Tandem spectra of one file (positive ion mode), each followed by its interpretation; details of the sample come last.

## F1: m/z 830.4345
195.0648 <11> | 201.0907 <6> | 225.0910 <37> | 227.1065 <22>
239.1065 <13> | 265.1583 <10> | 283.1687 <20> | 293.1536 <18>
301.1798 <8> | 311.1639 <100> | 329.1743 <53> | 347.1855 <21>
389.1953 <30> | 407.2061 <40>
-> Not annotated. Retention 6.5 min.

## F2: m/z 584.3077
85.0290 <11> C4H5O2+ | 105.0188 <6> C3H5O4+ | 109.1016 <9> C8H13+ | 127.0391 <15> C6H7O3+
145.0494 <8> C6H9O4+ | 145.1012 <8> C11H13+ | 159.0289 <6> C6H7O5+ | 163.1482 <5> C12H19+
179.1068 <7> C11H15O2+ | 227.1795 <9> C17H23+ | 229.1950 <5> C17H25+ | 255.2107 <41> C19H27+
283.2054 <8> C20H27O+ | 301.2163 <100> C20H29O2+
-> C29H46NO11+; most likely C29H42O11 as [M+NH4]+. No structure assigned. Likely class: Prenol lipids. Confidence 0.97. Retention 6.5 min.

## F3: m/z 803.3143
136.0766 <4> C8H10NO+ | 166.0864 <12> C9H12NO2+ | 412.1681 <4> | 438.1461 <7> C26H20N3O4+
444.1967 <14> | 456.1554 <68> C26H22N3O5+ | 458.1703 <12> C26H24N3O5+ | 476.1820 <40> C26H26N3O6+
488.1814 <31> C27H26N3O6+ | 591.2242 <8> | 595.2623 <5> C27H39N4O11+ | 609.2336 <23>
623.2493 <24> | 641.2598 <100>
-> C41H47N4O13+; most likely C41H46N4O13 as [M+H]+. No structure assigned. Likely class: Tetrapyrroles and derivatives. Confidence 0.99. Retention 6.5 min.

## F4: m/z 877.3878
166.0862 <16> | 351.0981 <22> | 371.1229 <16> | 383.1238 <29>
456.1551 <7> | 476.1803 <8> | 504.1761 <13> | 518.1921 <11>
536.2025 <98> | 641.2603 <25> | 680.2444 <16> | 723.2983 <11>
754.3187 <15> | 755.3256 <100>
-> Unknown. Retention 6.2 min.

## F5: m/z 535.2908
85.0291 <8> C4H5O2+ | 95.0861 <5> C7H11+ | 97.0289 <4> C5H5O2+ | 127.0390 <19> C6H7O3+
145.0493 <6> C6H9O4+ | 149.1326 <7> C11H17+ | 159.0289 <7> C6H7O5+ | 161.1326 <10> C12H17+
175.1484 <7> C13H19+ | 199.1485 <11> C15H19+ | 227.1796 <5> C17H23+ | 269.2262 <100> C20H29+
271.2415 <11> C20H31+ | 287.2373 <6> C20H31O+
-> Composition C29H43O9+; not identified further. Confidence 0.99. Retention 6.2 min.

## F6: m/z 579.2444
85.0290 <15> C4H5O2+ | 105.0186 <6> C3H5O4+ | 109.0287 <7> C6H5O2+ | 127.0390 <17> C6H7O3+
145.0497 <6> C6H9O4+ | 159.0288 <7> C6H7O5+ | 253.1221 <4> C17H17O2+ | 271.1328 <10> C17H19O3+
283.1687 <4> C19H23O2+ | 285.1848 <9> C19H25O2+ | 295.1692 <17> C20H23O2+ | 313.1797 <100> C20H25O3+
331.1902 <53> C20H27O4+ | 561.2323 <7> C29H37O11+ (loss of H2O)
-> Composition C29H39O12+; not identified further. Confidence 1.00. Retention 6.2 min.

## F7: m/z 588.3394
71.0498 <28> C4H7O+ | 107.0860 <26> C8H11+ | 109.1016 <35> C8H13+ | 119.0858 <24> C9H11+
121.1012 <40> C9H13+ | 127.1121 <51> C8H15O+ | 143.1066 <36> C8H15O2+ | 145.1013 <36> C11H13+
147.1168 <69> C11H15+ | 149.1329 <31> C11H17+ | 159.1169 <28> C12H15+ | 201.1637 <100> C15H21+
269.2259 <39> C20H29+ | 287.2365 <72> C20H31O+
-> C29H50NO11+; most likely C29H46O11 as [M+NH4]+. No structure assigned. Likely class: Prenol lipids. Confidence 0.96. Retention 6.6 min.

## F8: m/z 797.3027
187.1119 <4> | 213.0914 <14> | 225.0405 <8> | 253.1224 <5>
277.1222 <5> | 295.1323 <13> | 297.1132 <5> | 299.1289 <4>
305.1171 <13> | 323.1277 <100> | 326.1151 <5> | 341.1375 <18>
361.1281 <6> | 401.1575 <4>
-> Unknown. Retention 6.3 min.

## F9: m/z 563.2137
137.0961 <25> C9H13O+ | 279.1379 <26> C19H19O2+ | 297.1485 <13> C19H21O3+ | 307.1328 <37> C20H19O3+
310.1198 <11> C19H18O4+• | 325.1433 <84> C20H21O4+ | 341.1382 <53> C20H21O5+ | 343.1539 <100> C20H23O5+
383.1489 <20> C22H23O6+ (loss of C6H12O6) | 425.1598 <13> C24H25O7+ (loss of C4H10O5) | 467.1701 <13> C26H27O8+ (loss of C2H8O4) | 485.1811 <20> C26H29O9+ (loss of C2H6O3)
503.1910 <81> C26H31O10+ (loss of C2H4O2) | 563.2119 <15> precursor
-> Composition C28H35O12+; not identified further. Confidence 1.00. Retention 6.6 min.

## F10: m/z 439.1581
59.0499 <63> C3H7O+ | 103.0759 <16> C5H11O2+ | 131.0704 <90> C6H11O3+ | 167.0312 <8> C6H8NaO4+
185.0414 <7> C6H10NaO5+ | 189.1641 <7> C14H21+ | 191.1042 <15> C10H16NaO2+ | 191.1790 <11> C14H23+
203.1797 <12> C15H23+ | 227.0525 <22> C8H12NaO6+ | 271.0424 <89> C9H12NaO8+ (loss of C10H16O2) | 289.0539 <9> C9H14NaO9+ (loss of C10H14O)
395.1678 <20> C18H28NaO8+ (loss of CO2) | 439.1573 <100> precursor
-> C19H28NaO10+; most likely C19H28O10 as [M+Na]+. No structure assigned. Confidence 0.96. Retention 6.3 min.

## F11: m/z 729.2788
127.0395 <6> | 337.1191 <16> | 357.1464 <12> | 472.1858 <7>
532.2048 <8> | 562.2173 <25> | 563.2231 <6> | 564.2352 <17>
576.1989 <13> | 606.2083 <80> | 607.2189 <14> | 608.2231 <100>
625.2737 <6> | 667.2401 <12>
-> No confident match or formula. Retention 6.3 min.

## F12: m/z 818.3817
85.0290 <44> C4H5O2+ | 97.0288 <19> C5H5O2+ | 105.0185 <34> C3H5O4+ | 109.0289 <35> C6H5O2+
127.0392 <91> C6H7O3+ | 145.0495 <22> C6H9O4+ | 169.0493 <19> C8H9O4+ | 189.0402 <28> C7H9O6+
213.0389 <31> C9H9O6+ | 231.0493 <46> C9H11O7+ | 269.2264 <48> C20H29+ | 273.0606 <100> C11H13O8+
287.2364 <51> C20H31O+ | 357.0819 <20> C15H17O10+
-> C38H60NO18+; most likely C38H56O18 as [M+NH4]+. No structure assigned. Confidence 0.96. Retention 6.0 min.

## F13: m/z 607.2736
59.9443 <6> | 147.1229 <5> | 262.0706 <6> | 338.0658 <7>
338.1005 <11> C16H18O8+• | 341.1396 <12> | 341.2091 <12> C20H30NaO3+ | 359.1511 <9>
359.2206 <11> C20H32NaO4+ | 521.2712 <13> C26H42NaO9+ (loss of C3H2O3) | 563.2834 <49> C28H44NaO10+ (loss of CO2) | 607.2723 <100> precursor
-> Composition C29H44NaO12+; not identified further. Confidence 0.98. Retention 6.3 min.

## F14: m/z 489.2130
85.0289 <9> C4H5O2+ | 161.0963 <12> C11H13O+ | 257.1176 <6> C16H17O3+ | 281.1535 <4> C19H21O2+
299.1641 <33> C19H23O3+ (loss of C7H10O6) | 309.1483 <22> C20H21O3+ (loss of C6H12O6) | 310.1193 <5> | 325.1436 <13> C20H21O4+ (loss of C6H12O5)
326.1518 <6> | 327.1590 <100> C20H23O4+ (loss of C6H10O5) | 339.1584 <9> C21H23O4+ (loss of C5H10O5) | 350.1520 <7>
351.1593 <8> C22H23O4+ (loss of C4H10O5) | 489.2122 <39> precursor
-> Composition C26H33O9+; not identified further. Confidence 0.99. Retention 6.6 min.

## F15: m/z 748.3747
85.0290 <73> C4H5O2+ | 87.0082 <17> C3H3O3+ | 97.0288 <23> C5H5O2+ | 105.0186 <100> C3H5O4+
109.0287 <27> C6H5O2+ | 127.0391 <96> C6H7O3+ | 145.0496 <47> C6H9O4+ | 159.0288 <11> C6H7O5+
213.0390 <12> C9H9O6+ | 231.0499 <50> C9H11O7+ | 249.0603 <20> C9H13O8+ | 257.2265 <10> C19H29+
285.2213 <25> C20H29O+ | 303.2316 <14> C20H31O2+
-> C35H58NO16+; most likely C35H54O16 as [M+NH4]+. No structure assigned. Confidence 0.96. Retention 6.2 min.

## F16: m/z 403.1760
203.0698 <6> C12H11O3+ | 265.1226 <8> C18H17O2+ (loss of C4H10O5) | 279.1377 <34> C19H19O2+ (loss of C3H8O5) | 282.1250 <32> C18H18O3+•
283.1325 <21> C18H19O3+ (loss of C4H8O4) | 292.1092 <18> C19H16O3+• | 297.1123 <30> C18H17O4+ (loss of C4H10O3) | 297.1486 <46> C19H21O3+ (loss of C3H6O4)
299.1281 <7> C18H19O4+ (loss of C4H8O3) | 307.1329 <57> C20H19O3+ (loss of C2H8O4) | 310.1198 <100> C19H18O4+• | 325.1434 <86> C20H21O4+ (loss of C2H6O3)
343.1544 <12> C20H23O5+ (loss of C2H4O2) | 403.1749 <8> precursor
-> C22H27O7+; most likely C22H26O7 as [M+H]+. No structure assigned. Confidence 0.94. Retention 6.5 min.

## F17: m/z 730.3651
69.0342 <7> C4H5O+ | 85.0290 <59> C4H5O2+ | 87.0082 <14> C3H3O3+ | 97.0288 <25> C5H5O2+
99.0445 <9> C5H7O2+ | 105.0186 <93> C3H5O4+ | 109.0287 <28> C6H5O2+ | 127.0391 <100> C6H7O3+
145.0496 <50> C6H9O4+ | 159.0288 <13> C6H7O5+ | 189.1273 <9> C13H17O+ | 213.0392 <13> C9H9O6+
231.0499 <47> C9H11O7+ | 249.0605 <17> C9H13O8+
-> C35H56NO15+; most likely C35H52O15 as [M+NH4]+. No structure assigned. Confidence 0.97. Retention 6.3 min.

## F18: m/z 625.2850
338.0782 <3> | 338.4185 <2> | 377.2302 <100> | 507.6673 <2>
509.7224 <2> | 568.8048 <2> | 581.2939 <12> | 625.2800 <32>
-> No confident match or formula. Retention 6.2 min.

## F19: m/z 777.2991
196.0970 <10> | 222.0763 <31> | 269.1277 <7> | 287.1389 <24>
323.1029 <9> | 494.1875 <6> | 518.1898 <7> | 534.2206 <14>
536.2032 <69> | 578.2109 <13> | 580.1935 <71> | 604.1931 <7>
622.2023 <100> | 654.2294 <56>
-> No annotation. Retention 6.4 min.

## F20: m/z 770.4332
83.0499 <9> C5H7O+ | 85.0291 <9> C4H5O2+ | 127.0398 <13> C6H7O3+ | 184.0740 <15> C9H12O4+•
187.1492 <11> C14H19+ | 201.1644 <12> C15H21+ | 247.1703 <9> C16H23O2+ | 249.1498 <12>
405.3169 <18> C29H41O+ | 423.3285 <16> | 433.3105 <10> | 451.3201 <37> C30H43O3+
469.3313 <100> C30H45O4+ | 487.3452 <9>
-> C39H64NO14+; most likely C39H60O14 as [M+NH4]+. No structure assigned. Confidence 0.93. Retention 6.4 min.

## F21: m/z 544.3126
109.1015 <100> C8H13+ | 121.1014 <46> C9H13+ | 205.0863 <17> C12H13O3+ | 269.1903 <19> C19H25O+
285.1854 <36> C19H25O2+ | 287.2005 <34> C19H27O2+ | 297.1851 <36> C20H25O2+ | 301.2165 <22> C20H29O2+
303.1953 <20> C19H27O3+ | 315.1958 <48> | 317.2112 <21> C20H29O3+ | 329.2112 <31>
335.2215 <31> C20H31O4+ | 347.2215 <60> C21H31O4+ (loss of C6H15NO6)
-> C27H46NO10+; most likely C27H42O10 as [M+NH4]+. No structure assigned. Confidence 0.99. Retention 6.2 min.

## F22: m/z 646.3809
85.0290 <36> C4H5O2+ | 97.0288 <7> C5H5O2+ | 109.1015 <5> C8H13+ | 127.0391 <17> C6H7O3+
145.0495 <35> C6H9O4+ | 159.1163 <4> | 161.1324 <6> C12H17+ | 163.0603 <14> C6H11O5+
201.1639 <4> | 241.1941 <11> | 243.2113 <4> C18H27+ | 269.2262 <100> C20H29+
287.2370 <30> C20H31O+ | 325.1119 <6>
-> C32H56NO12+; most likely C32H52O12 as [M+NH4]+. No structure assigned. Confidence 0.99. Retention 6.0 min.

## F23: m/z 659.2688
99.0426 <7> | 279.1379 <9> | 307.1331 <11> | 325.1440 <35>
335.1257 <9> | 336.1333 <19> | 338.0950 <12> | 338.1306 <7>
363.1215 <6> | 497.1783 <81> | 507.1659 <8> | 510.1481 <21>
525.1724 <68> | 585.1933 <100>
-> No annotation. Retention 6.6 min.

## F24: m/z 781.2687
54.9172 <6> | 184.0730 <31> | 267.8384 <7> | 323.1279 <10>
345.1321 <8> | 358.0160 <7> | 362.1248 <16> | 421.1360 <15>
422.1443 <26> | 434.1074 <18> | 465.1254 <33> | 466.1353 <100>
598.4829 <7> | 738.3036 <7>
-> Unknown. Retention 6.8 min.

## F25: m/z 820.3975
85.0288 <10> C4H5O2+ | 105.0187 <23> C3H5O4+ | 109.0290 <19> C6H5O2+ | 123.1168 <12> C9H15+
127.0394 <39> C6H7O3+ | 145.0497 <15> C6H9O4+ | 149.1327 <18> C11H17+ | 189.0398 <10> C7H9O6+
189.1638 <12> C14H21+ | 213.0391 <12> C9H9O6+ | 231.0497 <21> C9H11O7+ | 271.2419 <100> C20H31+
273.0601 <48> C11H13O8+ | 461.0933 <10> C18H21O14+
-> C38H62NO18+; most likely C38H58O18 as [M+NH4]+. No structure assigned. Likely class: Prenol lipids. Confidence 0.97. Retention 6.3 min.

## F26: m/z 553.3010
85.0290 <15> C4H5O2+ | 95.0859 <10> C7H11+ | 109.0290 <8> C6H5O2+ | 109.1015 <12> C8H13+
127.0391 <17> C6H7O3+ | 139.1118 <10> C9H15O+ | 145.0495 <10> C6H9O4+ | 147.1168 <13> C11H15+
149.1326 <10> C11H17+ | 161.1326 <10> C12H17+ | 163.1481 <8> C12H19+ | 259.2422 <11> C19H31+
269.2263 <43> C20H29+ | 287.2369 <100> C20H31O+
-> C29H45O10+; most likely C29H44O10 as [M+H]+. No structure assigned. Confidence 0.95. Retention 6.3 min.

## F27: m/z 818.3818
85.0289 <23> C4H5O2+ | 105.0186 <20> C3H5O4+ | 109.0287 <22> C6H5O2+ | 127.0391 <51> C6H7O3+
145.0494 <21> C6H9O4+ | 189.0393 <16> C7H9O6+ | 213.0389 <16> C9H9O6+ | 231.0502 <23> C9H11O7+
269.2261 <100> C20H29+ | 273.0602 <49> C11H13O8+ | 287.2368 <62> C20H31O+ | 315.0696 <7>
339.0714 <7> C15H15O9+ | 461.0937 <12> C18H21O14+
-> C38H60NO18+; most likely C38H56O18 as [M+NH4]+. No structure assigned. Confidence 0.96. Retention 6.4 min.

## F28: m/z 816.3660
85.0290 <38> C4H5O2+ | 97.0288 <16> C5H5O2+ | 105.0186 <43> C3H5O4+ | 109.0287 <41> C6H5O2+
127.0391 <96> C6H7O3+ | 145.0497 <28> C6H9O4+ | 189.0395 <24> C7H9O6+ | 189.1275 <18> C13H17O+
213.0396 <29> C9H9O6+ | 231.0498 <50> C9H11O7+ | 273.0603 <100> C11H13O8+ | 285.2208 <13> C20H29O+
339.0709 <14> C15H15O9+ | 461.0929 <16> C18H21O14+
-> C38H58NO18+; most likely C38H54O18 as [M+NH4]+. No structure assigned. Confidence 0.93. Retention 6.5 min.

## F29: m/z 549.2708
85.0289 <8> C4H5O2+ | 105.0187 <5> C3H5O4+ | 109.0288 <5> C6H5O2+ | 109.1016 <4>
127.0391 <10> C6H7O3+ | 145.0494 <4> | 145.1015 <4> C11H13+ | 159.0288 <4>
163.1483 <7> C12H19+ | 187.1122 <7> C13H15O+ | 213.1638 <4> C16H21+ | 255.2108 <25> C19H27+
283.2058 <8> C20H27O+ | 301.2162 <100> C20H29O2+
-> Composition C29H41O10+; not identified further. Confidence 0.91. Retention 6.5 min.

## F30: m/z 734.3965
85.0290 <21> C4H5O2+ | 105.0186 <35> C3H5O4+ | 109.0287 <8> C6H5O2+ | 109.1014 <8> C8H13+
123.1169 <11> C9H15+ | 127.0391 <31> C6H7O3+ | 145.0496 <20> C6H9O4+ | 149.1325 <14> C11H17+
175.1483 <8> C13H19+ | 189.1638 <13> C14H21+ | 215.1793 <9> C16H23+ | 231.0500 <19> C9H11O7+
249.0605 <15> C9H13O8+ | 271.2419 <100> C20H31+
-> C35H60NO15+; most likely C35H56O15 as [M+NH4]+. No structure assigned. Confidence 0.99. Retention 6.2 min.

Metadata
Sample origin: Plectranthus barbatus
Mass spectrometer: Orbitrap Fusion
Sample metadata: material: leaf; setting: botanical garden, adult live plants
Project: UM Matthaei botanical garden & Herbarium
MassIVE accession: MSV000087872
